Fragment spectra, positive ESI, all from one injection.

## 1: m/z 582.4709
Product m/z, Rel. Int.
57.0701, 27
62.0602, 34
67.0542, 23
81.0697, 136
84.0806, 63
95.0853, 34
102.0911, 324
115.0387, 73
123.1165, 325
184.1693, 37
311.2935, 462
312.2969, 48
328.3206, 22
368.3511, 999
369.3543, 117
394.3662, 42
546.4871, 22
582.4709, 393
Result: The ion is C34H64NO6+. Elutes at 8.7 min.
Peak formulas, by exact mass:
  m/z 582.4709 C34H64NO6+ precursor
  m/z 394.3662 C25H48NO2+
  m/z 368.3511 C23H46NO2+
  m/z 311.2935 C20H39O2+
  m/z 123.1165 C9H15+
  m/z 115.0387 C5H7O3+
  m/z 102.0911 C5H12NO+
  m/z 84.0806 C5H10N+
  m/z 81.0697 C6H9+

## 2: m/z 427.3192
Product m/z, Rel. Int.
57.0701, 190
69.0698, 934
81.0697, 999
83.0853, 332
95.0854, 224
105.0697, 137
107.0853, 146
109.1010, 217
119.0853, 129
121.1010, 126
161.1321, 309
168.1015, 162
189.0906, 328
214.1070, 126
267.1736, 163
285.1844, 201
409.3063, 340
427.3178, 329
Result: The ion is C28H43O3+. Likely class: Steroids and steroid derivatives. Elutes at 8.7 min.
Structure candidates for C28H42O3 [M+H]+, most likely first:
  5,8-Epidioxyergosta-6,9(11),22-trien-3-ol, CC(C)C(C)C=CC(C)C1CCC2C34C=CC5(CC(O)CCC5(C)C3=CCC12C)OO4: 0.16
  something else: 0.84
Peak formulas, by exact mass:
  m/z 427.3178 C28H43O3+ precursor
  m/z 285.1844 C19H25O2+
  m/z 267.1736 C19H23O+
  m/z 189.0906 C12H13O2+
  m/z 161.1321 C12H17+
  m/z 121.1010 C9H13+
  m/z 119.0853 C9H11+
  m/z 109.1010 C8H13+
  m/z 107.0853 C8H11+
  m/z 105.0697 C8H9+
  m/z 95.0854 C7H11+
  m/z 83.0853 C6H11+
  m/z 81.0697 C6H9+
  m/z 69.0698 C5H9+
  m/z 57.0701 C4H9+

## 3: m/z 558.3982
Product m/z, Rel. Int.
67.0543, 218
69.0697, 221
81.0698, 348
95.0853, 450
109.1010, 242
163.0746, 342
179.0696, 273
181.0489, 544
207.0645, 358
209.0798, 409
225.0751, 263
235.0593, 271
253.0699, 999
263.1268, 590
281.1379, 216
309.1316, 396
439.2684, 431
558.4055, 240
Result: Likely formula C30H52O8 ([M+NH4]+, ion C30H56NO8+). Likely class: Carboxylic acids and derivatives. Elutes at 8.7 min.
Peak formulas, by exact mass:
  m/z 558.4055 C30H56NO8+ precursor
  m/z 281.1379 C15H21O5+
  m/z 263.1268 C15H19O4+
  m/z 253.0699 C12H13O6+
  m/z 235.0593 C12H11O5+
  m/z 225.0751 C11H13O5+
  m/z 209.0798 C11H13O4+
  m/z 207.0645 C11H11O4+
  m/z 181.0489 C9H9O4+
  m/z 179.0696 C10H11O3+
  m/z 163.0746 C10H11O2+
  m/z 109.1010 C8H13+
  m/z 95.0853 C7H11+
  m/z 81.0698 C6H9+
  m/z 69.0697 C5H9+
  m/z 67.0543 C5H7+

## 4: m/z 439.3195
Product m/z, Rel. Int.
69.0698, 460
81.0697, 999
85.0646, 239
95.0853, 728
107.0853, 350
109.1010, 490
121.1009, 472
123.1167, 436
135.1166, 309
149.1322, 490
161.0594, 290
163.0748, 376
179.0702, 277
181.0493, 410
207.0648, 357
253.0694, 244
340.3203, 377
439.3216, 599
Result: The ion is C29H43O3+. Likely class: Prenol lipids. Elutes at 8.8 min.
Peak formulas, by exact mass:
  m/z 439.3216 C29H43O3+ precursor
  m/z 179.0702 C10H11O3+
  m/z 163.0748 C10H11O2+
  m/z 161.0594 C10H9O2+
  m/z 149.1322 C11H17+
  m/z 135.1166 C10H15+
  m/z 123.1167 C9H15+
  m/z 121.1009 C9H13+
  m/z 109.1010 C8H13+
  m/z 107.0853 C8H11+
  m/z 95.0853 C7H11+
  m/z 85.0646 C5H9O+
  m/z 81.0697 C6H9+
  m/z 69.0698 C5H9+

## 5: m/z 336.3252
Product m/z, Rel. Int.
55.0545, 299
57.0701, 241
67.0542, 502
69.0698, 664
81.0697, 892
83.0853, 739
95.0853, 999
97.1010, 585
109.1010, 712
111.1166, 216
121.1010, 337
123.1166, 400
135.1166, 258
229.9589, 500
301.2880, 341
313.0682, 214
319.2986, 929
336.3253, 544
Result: Likely formula C22H41NO ([M+H]+, ion C22H42NO+). Elutes at 8.8 min.
Peak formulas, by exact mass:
  m/z 336.3253 C22H42NO+ precursor
  m/z 319.2986 C22H39O+ (NH3 lost)
  m/z 301.2880 C22H37+ (H2O + NH3 lost)
  m/z 135.1166 C10H15+
  m/z 123.1166 C9H15+
  m/z 121.1010 C9H13+
  m/z 111.1166 C8H15+
  m/z 109.1010 C8H13+
  m/z 97.1010 C7H13+
  m/z 95.0853 C7H11+
  m/z 83.0853 C6H11+
  m/z 81.0697 C6H9+
  m/z 69.0698 C5H9+
  m/z 67.0542 C5H7+
  m/z 57.0701 C4H9+
  m/z 55.0545 C4H7+

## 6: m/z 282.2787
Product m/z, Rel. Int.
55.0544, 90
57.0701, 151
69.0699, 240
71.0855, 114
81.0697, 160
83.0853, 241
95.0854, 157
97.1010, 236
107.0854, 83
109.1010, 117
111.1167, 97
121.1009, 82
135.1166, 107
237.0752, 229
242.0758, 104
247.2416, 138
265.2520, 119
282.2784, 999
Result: The ion is C18H36NO+. Likely class: Fatty Acyls. Elutes at 8.8 min.
Peak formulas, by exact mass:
  m/z 282.2784 C18H36NO+ precursor
  m/z 265.2520 C18H33O+ (NH3 lost)
  m/z 247.2416 C18H31+ (H2O + NH3 lost)
  m/z 135.1166 C10H15+
  m/z 121.1009 C9H13+
  m/z 111.1167 C8H15+
  m/z 109.1010 C8H13+
  m/z 107.0854 C8H11+
  m/z 97.1010 C7H13+
  m/z 95.0854 C7H11+
  m/z 83.0853 C6H11+
  m/z 81.0697 C6H9+
  m/z 71.0855 C5H11+
  m/z 69.0699 C5H9+
  m/z 57.0701 C4H9+
  m/z 55.0544 C4H7+

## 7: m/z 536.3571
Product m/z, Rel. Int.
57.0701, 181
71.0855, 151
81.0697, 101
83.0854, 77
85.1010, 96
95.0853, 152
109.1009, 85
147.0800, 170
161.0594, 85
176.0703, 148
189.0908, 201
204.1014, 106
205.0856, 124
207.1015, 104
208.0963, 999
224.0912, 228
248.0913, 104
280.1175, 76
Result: Likely formula C30H49NO7 ([M+H]+, ion C30H50NO7+). Elutes at 8.8 min.
Peak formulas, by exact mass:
  m/z 280.1175 C14H18NO5+
  m/z 248.0913 C13H14NO4+
  m/z 224.0912 C11H14NO4+
  m/z 208.0963 C11H14NO3+
  m/z 207.1015 C12H15O3+
  m/z 205.0856 C12H13O3+
  m/z 204.1014 C12H14NO2+
  m/z 189.0908 C12H13O2+
  m/z 176.0703 C10H10NO2+
  m/z 161.0594 C10H9O2+
  m/z 147.0800 C10H11O+
  m/z 109.1009 C8H13+
  m/z 95.0853 C7H11+
  m/z 85.1010 C6H13+
  m/z 83.0854 C6H11+
  m/z 81.0697 C6H9+
  m/z 71.0855 C5H11+
  m/z 57.0701 C4H9+

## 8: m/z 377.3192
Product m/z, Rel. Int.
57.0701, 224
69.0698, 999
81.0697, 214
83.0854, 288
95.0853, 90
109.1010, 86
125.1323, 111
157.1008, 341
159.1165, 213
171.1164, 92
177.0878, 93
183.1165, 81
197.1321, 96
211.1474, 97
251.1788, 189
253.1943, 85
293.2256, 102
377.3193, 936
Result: The ion is C28H41+. Elutes at 8.9 min.
Peak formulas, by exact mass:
  m/z 377.3193 C28H41+ precursor
  m/z 293.2256 C22H29+ (C6H12 lost)
  m/z 253.1943 C19H25+
  m/z 251.1788 C19H23+
  m/z 211.1474 C16H19+
  m/z 197.1321 C15H17+
  m/z 183.1165 C14H15+
  m/z 171.1164 C13H15+
  m/z 159.1165 C12H15+
  m/z 157.1008 C12H13+
  m/z 125.1323 C9H17+
  m/z 109.1010 C8H13+
  m/z 95.0853 C7H11+
  m/z 83.0854 C6H11+
  m/z 81.0697 C6H9+
  m/z 69.0698 C5H9+
  m/z 57.0701 C4H9+

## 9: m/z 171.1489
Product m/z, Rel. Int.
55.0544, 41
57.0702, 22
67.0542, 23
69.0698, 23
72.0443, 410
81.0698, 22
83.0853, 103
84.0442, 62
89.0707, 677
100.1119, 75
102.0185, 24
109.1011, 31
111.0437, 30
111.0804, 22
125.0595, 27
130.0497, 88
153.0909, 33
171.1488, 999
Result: Likely formula C9H18N2O ([M+H]+, ion C9H19N2O+). Elutes at 9.0 min.
Structure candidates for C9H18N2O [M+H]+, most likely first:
  3-Cyclohexyl-1,1-dimethylurea, CN(C)C(=O)NC1CCCCC1: 0.14
  something else: 0.86
Peak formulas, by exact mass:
  m/z 171.1488 C9H19N2O+ precursor
  m/z 109.1011 C8H13+ (CH6N2O lost)
  m/z 100.1119 C6H14N+ (C3H5NO lost)
  m/z 89.0707 C3H9N2O+ (C6H10 lost)
  m/z 84.0442 C4H6NO+ (C5H13N lost)
  m/z 83.0853 C6H11+ (C3H8N2O lost)
  m/z 72.0443 C3H6NO+ (C6H13N lost)
  m/z 55.0544 C4H7+

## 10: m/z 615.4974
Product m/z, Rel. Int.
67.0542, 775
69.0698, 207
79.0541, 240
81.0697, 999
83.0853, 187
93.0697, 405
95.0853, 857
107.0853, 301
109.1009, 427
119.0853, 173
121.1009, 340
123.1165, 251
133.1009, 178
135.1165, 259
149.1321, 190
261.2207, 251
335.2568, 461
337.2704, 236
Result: The ion is C39H67O5+. Elutes at 9.0 min.
Peak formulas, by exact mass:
  m/z 335.2568 C21H35O3+
  m/z 261.2207 C18H29O+
  m/z 149.1321 C11H17+
  m/z 135.1165 C10H15+
  m/z 133.1009 C10H13+
  m/z 123.1165 C9H15+
  m/z 121.1009 C9H13+
  m/z 119.0853 C9H11+
  m/z 109.1009 C8H13+
  m/z 107.0853 C8H11+
  m/z 95.0853 C7H11+
  m/z 93.0697 C7H9+
  m/z 83.0853 C6H11+
  m/z 81.0697 C6H9+
  m/z 79.0541 C6H7+
  m/z 69.0698 C5H9+
  m/z 67.0542 C5H7+

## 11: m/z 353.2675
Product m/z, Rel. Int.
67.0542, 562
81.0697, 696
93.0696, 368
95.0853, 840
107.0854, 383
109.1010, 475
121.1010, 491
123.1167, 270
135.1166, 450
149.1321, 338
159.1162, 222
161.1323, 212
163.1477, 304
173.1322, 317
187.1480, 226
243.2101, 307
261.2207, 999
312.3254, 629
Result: The ion is C21H37O4+. Likely class: Fatty Acyls. Elutes at 9.0 min.
Peak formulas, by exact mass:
  m/z 261.2207 C18H29O+ (C3H8O3 lost)
  m/z 243.2101 C18H27+
  m/z 187.1480 C14H19+
  m/z 173.1322 C13H17+
  m/z 163.1477 C12H19+
  m/z 161.1323 C12H17+
  m/z 159.1162 C12H15+
  m/z 149.1321 C11H17+
  m/z 135.1166 C10H15+
  m/z 123.1167 C9H15+
  m/z 121.1010 C9H13+
  m/z 109.1010 C8H13+
  m/z 107.0854 C8H11+
  m/z 95.0853 C7H11+
  m/z 93.0696 C7H9+
  m/z 81.0697 C6H9+
  m/z 67.0542 C5H7+

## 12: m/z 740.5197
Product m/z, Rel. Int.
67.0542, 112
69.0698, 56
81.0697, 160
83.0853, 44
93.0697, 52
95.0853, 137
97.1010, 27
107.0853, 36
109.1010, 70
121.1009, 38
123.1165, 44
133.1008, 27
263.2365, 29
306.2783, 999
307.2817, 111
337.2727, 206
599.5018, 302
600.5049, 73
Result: PE 36:4, C41H74NO8P, [M+H]+; phosphatidylethanolamine by its class-specific fragments. Elutes at 9.1 min.
Peak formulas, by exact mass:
  m/z 599.5018 C39H67O4+
  m/z 337.2727 C21H37O3+
  m/z 306.2783 C20H36NO+
  m/z 123.1165 C9H15+
  m/z 109.1010 C8H13+
  m/z 95.0853 C7H11+
  m/z 93.0697 C7H9+
  m/z 83.0853 C6H11+
  m/z 81.0697 C6H9+
  m/z 69.0698 C5H9+
  m/z 67.0542 C5H7+

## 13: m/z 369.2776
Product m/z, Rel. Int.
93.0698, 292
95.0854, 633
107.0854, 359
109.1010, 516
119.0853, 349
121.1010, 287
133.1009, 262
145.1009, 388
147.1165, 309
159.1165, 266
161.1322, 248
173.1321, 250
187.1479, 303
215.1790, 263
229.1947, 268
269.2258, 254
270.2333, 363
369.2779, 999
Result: The ion is C25H37O2+. Elutes at 9.1 min.
Peak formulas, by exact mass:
  m/z 369.2779 C25H37O2+ precursor
  m/z 270.2333 C20H30+•
  m/z 269.2258 C20H29+
  m/z 229.1947 C17H25+
  m/z 215.1790 C16H23+
  m/z 187.1479 C14H19+
  m/z 173.1321 C13H17+
  m/z 161.1322 C12H17+
  m/z 159.1165 C12H15+
  m/z 147.1165 C11H15+
  m/z 145.1009 C11H13+
  m/z 133.1009 C10H13+
  m/z 121.1010 C9H13+
  m/z 119.0853 C9H11+
  m/z 109.1010 C8H13+
  m/z 107.0854 C8H11+
  m/z 95.0854 C7H11+
  m/z 93.0698 C7H9+

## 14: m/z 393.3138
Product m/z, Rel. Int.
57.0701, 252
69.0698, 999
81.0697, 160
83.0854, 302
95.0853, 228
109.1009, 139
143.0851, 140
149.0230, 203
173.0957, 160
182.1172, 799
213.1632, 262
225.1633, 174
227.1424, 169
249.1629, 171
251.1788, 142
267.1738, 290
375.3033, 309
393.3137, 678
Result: The ion is C28H41O+. Elutes at 9.1 min.
Peak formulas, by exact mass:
  m/z 393.3137 C28H41O+ precursor
  m/z 375.3033 C28H39+ (H2O lost)
  m/z 267.1738 C19H23O+
  m/z 251.1788 C19H23+
  m/z 249.1629 C19H21+
  m/z 227.1424 C16H19O+
  m/z 225.1633 C17H21+
  m/z 213.1632 C16H21+
  m/z 173.0957 C12H13O+
  m/z 143.0851 C11H11+
  m/z 109.1009 C8H13+
  m/z 95.0853 C7H11+
  m/z 83.0854 C6H11+
  m/z 81.0697 C6H9+
  m/z 69.0698 C5H9+
  m/z 57.0701 C4H9+

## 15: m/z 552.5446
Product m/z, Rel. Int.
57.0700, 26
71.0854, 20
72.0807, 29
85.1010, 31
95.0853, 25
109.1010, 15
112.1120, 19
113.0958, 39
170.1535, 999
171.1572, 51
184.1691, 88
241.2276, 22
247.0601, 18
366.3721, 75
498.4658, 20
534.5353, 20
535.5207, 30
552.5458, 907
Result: Likely formula C34H69N3O2 ([M+H]+, ion C34H70N3O2+). Elutes at 9.1 min.
Structure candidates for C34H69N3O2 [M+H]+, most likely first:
  CCCCCCCCCCCCCCCCCCCC(=O)NCCCCNCCCNC(=O)CCCCCC (in silico): 0.12
  something else: 0.88
Peak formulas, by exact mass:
  m/z 552.5458 C34H70N3O2+ precursor
  m/z 366.3721 C24H48NO+
  m/z 184.1691 C11H22NO+
  m/z 170.1535 C10H20NO+

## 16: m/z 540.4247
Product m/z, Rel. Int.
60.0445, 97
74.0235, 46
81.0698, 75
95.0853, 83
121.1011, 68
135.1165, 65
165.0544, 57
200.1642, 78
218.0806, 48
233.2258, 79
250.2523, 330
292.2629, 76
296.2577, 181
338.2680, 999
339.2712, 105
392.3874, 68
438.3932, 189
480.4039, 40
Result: Ion formula probably C31H58NO6+. Elutes at 9.1 min.
Peak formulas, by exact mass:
  m/z 480.4039 C29H54NO4+ (C2H4O2 lost)
  m/z 438.3932 C27H52NO3+
  m/z 392.3874 C26H50NO+
  m/z 338.2680 C20H36NO3+
  m/z 296.2577 C18H34NO2+
  m/z 292.2629 C19H34NO+
  m/z 250.2523 C17H32N+
  m/z 233.2258 C17H29+
  m/z 218.0806 C12H12NO3+
  m/z 200.1642 C11H22NO2+
  m/z 165.0544 C9H9O3+
  m/z 135.1165 C10H15+
  m/z 121.1011 C9H13+
  m/z 95.0853 C7H11+
  m/z 81.0698 C6H9+
  m/z 74.0235 C2H4NO2+
  m/z 60.0445 C2H6NO+

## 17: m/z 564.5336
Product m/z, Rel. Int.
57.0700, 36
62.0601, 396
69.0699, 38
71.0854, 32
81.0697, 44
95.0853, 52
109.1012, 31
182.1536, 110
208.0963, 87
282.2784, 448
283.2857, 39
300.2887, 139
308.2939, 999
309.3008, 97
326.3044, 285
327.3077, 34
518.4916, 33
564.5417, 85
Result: Likely formula C36H69NO3 ([M+H]+, ion C36H70NO3+). Likely class: Fatty Acyls. Elutes at 9.2 min.
Structure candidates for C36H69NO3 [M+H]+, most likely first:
  N-hexadecanoyl-N-(2-hydroxyethyl)octadec-9-enamide, CCCCCCCCC=CCCCCCCCC(=O)N(CCO)C(=O)CCCCCCCCCCCCCCC: 0.19
  CCCCCCCCC=CCCCCCCCC(=O)NCCOC(=O)CCCCCCCCCCCCCCC (in silico): 0.10
  CCCCCCCCC=CCCCCCCCC(=O)OCCNC(=O)CCCCCCCCCCCCCCC (in silico): 0.07
  something else: 0.64
Peak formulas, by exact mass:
  m/z 326.3044 C20H40NO2+
  m/z 308.2939 C20H38NO+
  m/z 300.2887 C18H38NO2+
  m/z 282.2784 C18H36NO+
  m/z 182.1536 C11H20NO+
  m/z 95.0853 C7H11+
  m/z 81.0697 C6H9+
  m/z 62.0601 C2H8NO+

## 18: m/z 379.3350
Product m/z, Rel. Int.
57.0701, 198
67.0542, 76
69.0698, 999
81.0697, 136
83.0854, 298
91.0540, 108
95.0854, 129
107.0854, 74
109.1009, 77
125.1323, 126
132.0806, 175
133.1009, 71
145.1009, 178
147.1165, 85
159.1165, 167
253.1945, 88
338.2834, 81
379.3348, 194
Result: The ion is C28H43+. Likely class: Steroids and steroid derivatives. Elutes at 9.2 min.
Structure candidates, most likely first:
  Ergosterol, CC(C)C(C)C=CC(C)C1CCC2C3=CC=C4CC(O)CCC4(C)C3CCC21C as [M+H-H2O]+: 0.26
  CC(C)C(C)C=CC(C)C1CCC2C3C(O)C=C4CC(O)CCC4(C)C3CCC12C as [M+H-2H2O]+: 0.08
  CC1=C(C=CC2=CCCC3(C)C2CCC3C(C)C=CC(C)C(C)C)CC(O)CC1 as [M+H-H2O]+: 0.04
  ergosta-7,22-diene-3beta,6beta-diol, CC(C)C(C)C=CC(C)C1CCC2C3=CC(O)C4CC(O)CCC4(C)C3CCC21C as [M+H-2H2O]+: 0.03
  something else: 0.59
Peak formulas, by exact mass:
  m/z 379.3348 C28H43+ precursor
  m/z 253.1945 C19H25+
  m/z 159.1165 C12H15+
  m/z 147.1165 C11H15+
  m/z 145.1009 C11H13+
  m/z 133.1009 C10H13+
  m/z 125.1323 C9H17+
  m/z 109.1009 C8H13+
  m/z 107.0854 C8H11+
  m/z 95.0854 C7H11+
  m/z 91.0540 C7H7+
  m/z 83.0854 C6H11+
  m/z 81.0697 C6H9+
  m/z 69.0698 C5H9+
  m/z 67.0542 C5H7+
  m/z 57.0701 C4H9+

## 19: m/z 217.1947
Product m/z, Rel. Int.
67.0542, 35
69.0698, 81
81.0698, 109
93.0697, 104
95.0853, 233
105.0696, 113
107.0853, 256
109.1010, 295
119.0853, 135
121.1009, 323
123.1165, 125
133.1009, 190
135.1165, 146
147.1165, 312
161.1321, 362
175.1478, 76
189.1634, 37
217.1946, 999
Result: The ion is C16H25+. Elutes at 9.3 min.
Peak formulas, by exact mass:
  m/z 217.1946 C16H25+ precursor
  m/z 189.1634 C14H21+ (C2H4 lost)
  m/z 175.1478 C13H19+ (C3H6 lost)
  m/z 161.1321 C12H17+ (C4H8 lost)
  m/z 147.1165 C11H15+ (C5H10 lost)
  m/z 135.1165 C10H15+ (C6H10 lost)
  m/z 133.1009 C10H13+ (C6H12 lost)
  m/z 123.1165 C9H15+ (C7H10 lost)
  m/z 121.1009 C9H13+ (C7H12 lost)
  m/z 119.0853 C9H11+ (C7H14 lost)
  m/z 109.1010 C8H13+
  m/z 107.0853 C8H11+
  m/z 105.0696 C8H9+
  m/z 95.0853 C7H11+
  m/z 93.0697 C7H9+
  m/z 81.0698 C6H9+
  m/z 69.0698 C5H9+
  m/z 67.0542 C5H7+

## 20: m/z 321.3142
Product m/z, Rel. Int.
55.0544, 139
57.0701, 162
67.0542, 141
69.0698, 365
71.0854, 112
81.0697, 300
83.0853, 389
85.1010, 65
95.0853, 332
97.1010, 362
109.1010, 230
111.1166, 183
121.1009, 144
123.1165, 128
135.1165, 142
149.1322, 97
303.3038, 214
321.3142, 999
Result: The ion is C22H41O+. Likely class: Fatty Acyls. Elutes at 9.3 min.
Peak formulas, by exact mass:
  m/z 321.3142 C22H41O+ precursor
  m/z 303.3038 C22H39+ (H2O lost)
  m/z 149.1322 C11H17+
  m/z 135.1165 C10H15+
  m/z 123.1165 C9H15+
  m/z 121.1009 C9H13+
  m/z 111.1166 C8H15+
  m/z 109.1010 C8H13+
  m/z 97.1010 C7H13+
  m/z 95.0853 C7H11+
  m/z 85.1010 C6H13+
  m/z 83.0853 C6H11+
  m/z 81.0697 C6H9+
  m/z 71.0854 C5H11+
  m/z 69.0698 C5H9+
  m/z 67.0542 C5H7+
  m/z 57.0701 C4H9+
  m/z 55.0544 C4H7+

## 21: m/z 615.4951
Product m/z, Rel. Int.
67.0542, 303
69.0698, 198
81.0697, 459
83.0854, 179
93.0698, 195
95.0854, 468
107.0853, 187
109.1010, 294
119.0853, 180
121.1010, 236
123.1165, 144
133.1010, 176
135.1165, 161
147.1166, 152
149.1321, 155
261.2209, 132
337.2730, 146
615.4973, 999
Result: The ion is C39H67O5+. Likely class: Glycerolipids. Elutes at 9.3 min.
Peak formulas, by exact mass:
  m/z 615.4973 C39H67O5+ precursor
  m/z 337.2730 C21H37O3+
  m/z 261.2209 C18H29O+
  m/z 149.1321 C11H17+
  m/z 147.1166 C11H15+
  m/z 135.1165 C10H15+
  m/z 133.1010 C10H13+
  m/z 123.1165 C9H15+
  m/z 121.1010 C9H13+
  m/z 119.0853 C9H11+
  m/z 109.1010 C8H13+
  m/z 107.0853 C8H11+
  m/z 95.0854 C7H11+
  m/z 93.0698 C7H9+
  m/z 83.0854 C6H11+
  m/z 81.0697 C6H9+
  m/z 69.0698 C5H9+
  m/z 67.0542 C5H7+

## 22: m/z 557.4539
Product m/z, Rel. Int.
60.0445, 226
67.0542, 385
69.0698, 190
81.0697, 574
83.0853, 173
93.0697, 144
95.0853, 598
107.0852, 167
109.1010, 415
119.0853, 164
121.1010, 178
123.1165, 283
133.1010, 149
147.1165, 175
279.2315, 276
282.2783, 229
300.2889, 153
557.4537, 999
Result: The ion is C36H61O4+. Likely class: Fatty Acyls. Elutes at 9.3 min.
Peak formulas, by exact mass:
  m/z 557.4537 C36H61O4+ precursor
  m/z 279.2315 C18H31O2+
  m/z 147.1165 C11H15+
  m/z 133.1010 C10H13+
  m/z 123.1165 C9H15+
  m/z 121.1010 C9H13+
  m/z 119.0853 C9H11+
  m/z 109.1010 C8H13+
  m/z 107.0852 C8H11+
  m/z 95.0853 C7H11+
  m/z 93.0697 C7H9+
  m/z 83.0853 C6H11+
  m/z 81.0697 C6H9+
  m/z 69.0698 C5H9+
  m/z 67.0542 C5H7+

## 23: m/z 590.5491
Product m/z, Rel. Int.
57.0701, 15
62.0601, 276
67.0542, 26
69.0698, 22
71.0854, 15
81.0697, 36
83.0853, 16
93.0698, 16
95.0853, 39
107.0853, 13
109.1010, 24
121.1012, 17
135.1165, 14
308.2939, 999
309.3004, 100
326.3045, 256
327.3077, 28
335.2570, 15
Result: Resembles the [M+H-H2O]+ spectrum of Cer 36:2;O2 (m/z 546.5245); the precursor differs by +C2H4O. That gives C38H72NO3+. The link is tentative. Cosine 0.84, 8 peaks. Elutes at 9.4 min.
Peak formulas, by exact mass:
  m/z 326.3045 C20H40NO2+
  m/z 308.2939 C20H38NO+
  m/z 135.1165 C10H15+
  m/z 121.1012 C9H13+
  m/z 107.0853 C8H11+
  m/z 95.0853 C7H11+
  m/z 83.0853 C6H11+
  m/z 81.0697 C6H9+

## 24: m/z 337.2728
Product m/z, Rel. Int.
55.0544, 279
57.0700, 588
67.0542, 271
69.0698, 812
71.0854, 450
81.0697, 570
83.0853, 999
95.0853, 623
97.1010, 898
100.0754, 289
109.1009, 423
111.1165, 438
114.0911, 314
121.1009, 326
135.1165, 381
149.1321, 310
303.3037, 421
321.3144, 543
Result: The ion is C21H37O3+. Elutes at 9.4 min.
Peak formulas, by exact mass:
  m/z 149.1321 C11H17+
  m/z 135.1165 C10H15+
  m/z 121.1009 C9H13+
  m/z 111.1165 C8H15+
  m/z 109.1009 C8H13+
  m/z 97.1010 C7H13+
  m/z 95.0853 C7H11+
  m/z 83.0853 C6H11+
  m/z 81.0697 C6H9+
  m/z 71.0854 C5H11+
  m/z 69.0698 C5H9+
  m/z 67.0542 C5H7+
  m/z 57.0700 C4H9+
  m/z 55.0544 C4H7+

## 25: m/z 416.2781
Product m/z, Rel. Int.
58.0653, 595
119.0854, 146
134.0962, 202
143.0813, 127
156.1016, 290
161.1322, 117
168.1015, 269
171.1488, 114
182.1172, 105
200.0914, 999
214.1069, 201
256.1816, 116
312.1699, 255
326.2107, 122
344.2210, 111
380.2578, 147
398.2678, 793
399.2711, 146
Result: Likely formula C25H37NO4 ([M+H]+, ion C25H38NO4+). Elutes at 9.4 min.
Structure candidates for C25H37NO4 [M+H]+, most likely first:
  CC1CC(C)C2C(C=CC(C3(C)OC3C)C2C(=O)C2=C(O)C(C(C)C)N(C)C2=O)C1: 0.27
  something else: 0.73
Peak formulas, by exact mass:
  m/z 398.2678 C25H36NO3+ (H2O lost)
  m/z 380.2578 C25H34NO2+ (2 H2O lost)
  m/z 344.2210 C21H30NO3+ (C4H8O lost)
  m/z 326.2107 C21H28NO2+ (C4H10O2 lost)
  m/z 256.1816 C18H24O+•
  m/z 214.1069 C10H16NO4+
  m/z 200.0914 C9H14NO4+
  m/z 182.1172 C10H16NO2+
  m/z 168.1015 C9H14NO2+
  m/z 161.1322 C12H17+
  m/z 156.1016 C8H14NO2+
  m/z 134.0962 C9H12N+
  m/z 119.0854 C9H11+
  m/z 58.0653 C3H8N+

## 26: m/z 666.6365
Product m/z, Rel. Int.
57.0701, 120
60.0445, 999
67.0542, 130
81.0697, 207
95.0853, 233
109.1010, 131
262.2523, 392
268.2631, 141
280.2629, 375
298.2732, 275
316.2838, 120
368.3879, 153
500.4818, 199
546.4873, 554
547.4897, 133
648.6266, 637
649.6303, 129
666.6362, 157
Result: Likely formula C42H83NO4 ([M+H]+, ion C42H84NO4+). Elutes at 9.4 min.
Peak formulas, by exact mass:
  m/z 666.6362 C42H84NO4+ precursor
  m/z 648.6266 C42H82NO3+ (H2O lost)
  m/z 368.3879 C24H50NO+
  m/z 316.2838 C18H38NO3+
  m/z 298.2732 C18H36NO2+
  m/z 280.2629 C18H34NO+
  m/z 268.2631 C17H34NO+
  m/z 262.2523 C18H32N+
  m/z 109.1010 C8H13+
  m/z 95.0853 C7H11+
  m/z 81.0697 C6H9+
  m/z 67.0542 C5H7+
  m/z 60.0445 C2H6NO+
  m/z 57.0701 C4H9+

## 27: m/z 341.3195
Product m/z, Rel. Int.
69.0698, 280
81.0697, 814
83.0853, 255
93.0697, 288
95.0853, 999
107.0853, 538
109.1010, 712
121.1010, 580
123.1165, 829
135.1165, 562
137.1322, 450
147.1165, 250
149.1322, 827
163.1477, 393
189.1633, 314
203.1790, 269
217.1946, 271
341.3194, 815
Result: The ion is C25H41+. Elutes at 9.4 min.
Peak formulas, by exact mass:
  m/z 341.3194 C25H41+ precursor
  m/z 217.1946 C16H25+
  m/z 203.1790 C15H23+
  m/z 189.1633 C14H21+
  m/z 163.1477 C12H19+
  m/z 149.1322 C11H17+
  m/z 147.1165 C11H15+
  m/z 137.1322 C10H17+
  m/z 135.1165 C10H15+
  m/z 123.1165 C9H15+
  m/z 121.1010 C9H13+
  m/z 109.1010 C8H13+
  m/z 107.0853 C8H11+
  m/z 95.0853 C7H11+
  m/z 93.0697 C7H9+
  m/z 83.0853 C6H11+
  m/z 81.0697 C6H9+
  m/z 69.0698 C5H9+

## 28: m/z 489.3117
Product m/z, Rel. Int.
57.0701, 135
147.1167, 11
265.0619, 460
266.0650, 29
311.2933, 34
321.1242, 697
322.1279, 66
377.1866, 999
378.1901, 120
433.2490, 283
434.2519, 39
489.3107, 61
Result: Likely formula C29H45O4P ([M+H]+, ion C29H46O4P+). Likely class: Organic phosphoric acids and derivatives. Elutes at 9.4 min.
Structure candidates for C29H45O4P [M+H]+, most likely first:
  bis(2,4-ditert-butylphenyl) methyl phosphate, COP(=O)(Oc1ccc(C(C)(C)C)cc1C(C)(C)C)Oc1ccc(C(C)(C)C)cc1C(C)(C)C: 0.30
  Cc1cc(C(C)(C)C)c(OP(=O)(O)Oc2ccc(C(C)(C)C)cc2C(C)(C)C)c(C(C)(C)C)c1 (in silico): 0.08
  something else: 0.62
Peak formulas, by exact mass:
  m/z 489.3107 C29H46O4P+ precursor
  m/z 433.2490 C25H38O4P+ (C4H8 lost)
  m/z 377.1866 C21H30O4P+
  m/z 321.1242 C17H22O4P+
  m/z 265.0619 C13H14O4P+
  m/z 57.0701 C4H9+

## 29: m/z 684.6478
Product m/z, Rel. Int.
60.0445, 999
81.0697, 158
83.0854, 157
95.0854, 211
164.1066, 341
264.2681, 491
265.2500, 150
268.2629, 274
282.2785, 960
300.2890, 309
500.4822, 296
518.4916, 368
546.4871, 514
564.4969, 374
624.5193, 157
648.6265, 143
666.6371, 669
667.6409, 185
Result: Likely formula C42H85NO5 ([M+H]+, ion C42H86NO5+). Elutes at 9.4 min.
Peak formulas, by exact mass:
  m/z 666.6371 C42H84NO4+ (H2O lost)
  m/z 648.6265 C42H82NO3+ (2 H2O lost)
  m/z 300.2890 C18H38NO2+
  m/z 282.2785 C18H36NO+
  m/z 268.2629 C17H34NO+
  m/z 264.2681 C18H34N+
  m/z 164.1066 C10H14NO+
  m/z 95.0854 C7H11+
  m/z 83.0854 C6H11+
  m/z 81.0697 C6H9+
  m/z 60.0445 C2H6NO+

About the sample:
Sample origin: Alternaria
MS platform: Q Exactive
Run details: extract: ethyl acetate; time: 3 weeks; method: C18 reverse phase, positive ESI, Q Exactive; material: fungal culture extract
Study: Chemical and Genetic Fungal Diversity
Accession: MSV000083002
